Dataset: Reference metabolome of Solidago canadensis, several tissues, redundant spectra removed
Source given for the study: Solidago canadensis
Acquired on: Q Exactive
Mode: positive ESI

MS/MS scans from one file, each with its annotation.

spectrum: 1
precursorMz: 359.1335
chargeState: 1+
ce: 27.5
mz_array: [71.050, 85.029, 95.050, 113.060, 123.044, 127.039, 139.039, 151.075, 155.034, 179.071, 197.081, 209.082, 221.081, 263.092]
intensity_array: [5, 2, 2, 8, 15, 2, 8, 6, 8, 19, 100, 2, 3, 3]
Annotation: C16H23O9+; most likely C16H22O9 as [M+H]+. No structure assigned. Class: Organooxygen compounds. Confidence 0.97.
Peak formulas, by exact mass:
71.050: C4H7O+
113.060: C6H9O2+
123.044: C7H7O2+
139.039: C7H7O3+
151.075: C9H11O2+
155.034: C7H7O4+
179.071: C10H11O3+
197.081: C10H13O4+

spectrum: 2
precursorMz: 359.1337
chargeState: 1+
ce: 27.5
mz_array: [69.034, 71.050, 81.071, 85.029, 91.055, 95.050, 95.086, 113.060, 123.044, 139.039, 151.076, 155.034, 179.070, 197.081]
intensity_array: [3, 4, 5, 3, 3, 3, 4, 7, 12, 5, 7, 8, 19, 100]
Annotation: C16H23O9+; most likely C16H22O9 as [M+H]+. No structure assigned. Confidence 0.94.
Peak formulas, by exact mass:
71.050: C4H7O+
81.071: C6H9+
113.060: C6H9O2+
123.044: C7H7O2+
139.039: C7H7O3+
151.076: C9H11O2+
155.034: C7H7O4+
179.070: C10H11O3+
197.081: C10H13O4+

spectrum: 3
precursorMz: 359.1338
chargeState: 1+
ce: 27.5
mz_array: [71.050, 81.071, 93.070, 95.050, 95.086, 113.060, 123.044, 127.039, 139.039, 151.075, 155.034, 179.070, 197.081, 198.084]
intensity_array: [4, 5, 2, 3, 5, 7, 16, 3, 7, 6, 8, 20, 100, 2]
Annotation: C16H23O9+; most likely C16H22O9 as [M+H]+. No structure assigned. Class: Organooxygen compounds. Confidence 0.96.
Peak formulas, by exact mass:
81.071: C6H9+
95.086: C7H11+
113.060: C6H9O2+
123.044: C7H7O2+
139.039: C7H7O3+
151.075: C9H11O2+
155.034: C7H7O4+
179.070: C10H11O3+
197.081: C10H13O4+

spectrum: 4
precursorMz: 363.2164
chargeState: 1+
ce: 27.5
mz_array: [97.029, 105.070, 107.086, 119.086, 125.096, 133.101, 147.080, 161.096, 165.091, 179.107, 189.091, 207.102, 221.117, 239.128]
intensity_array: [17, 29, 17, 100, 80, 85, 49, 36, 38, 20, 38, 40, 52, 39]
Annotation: Ion formula C21H31O5+; adduct and structure open. Confidence 0.99.
Peak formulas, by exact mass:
97.029: C5H5O2+
105.070: C8H9+
107.086: C8H11+
119.086: C9H11+
125.096: C8H13O+
133.101: C10H13+
147.080: C10H11O+
161.096: C11H13O+
165.091: C10H13O2+
179.107: C11H15O2+
189.091: C12H13O2+
207.102: C12H15O3+
221.117: C13H17O3+
239.128: C13H19O4+

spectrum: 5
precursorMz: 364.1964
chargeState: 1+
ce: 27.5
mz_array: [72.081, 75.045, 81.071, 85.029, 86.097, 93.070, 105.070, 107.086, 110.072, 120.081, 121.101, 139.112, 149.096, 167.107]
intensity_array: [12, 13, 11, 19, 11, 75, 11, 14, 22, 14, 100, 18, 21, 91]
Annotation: Ion formula C16H30NO8+; adduct and structure open. Confidence 1.00.
Peak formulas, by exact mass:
75.045: C3H7O2+
81.071: C6H9+
85.029: C4H5O2+
93.070: C7H9+
105.070: C8H9+
107.086: C8H11+
121.101: C9H13+
139.112: C9H15O+
149.096: C10H13O+
167.107: C10H15O2+
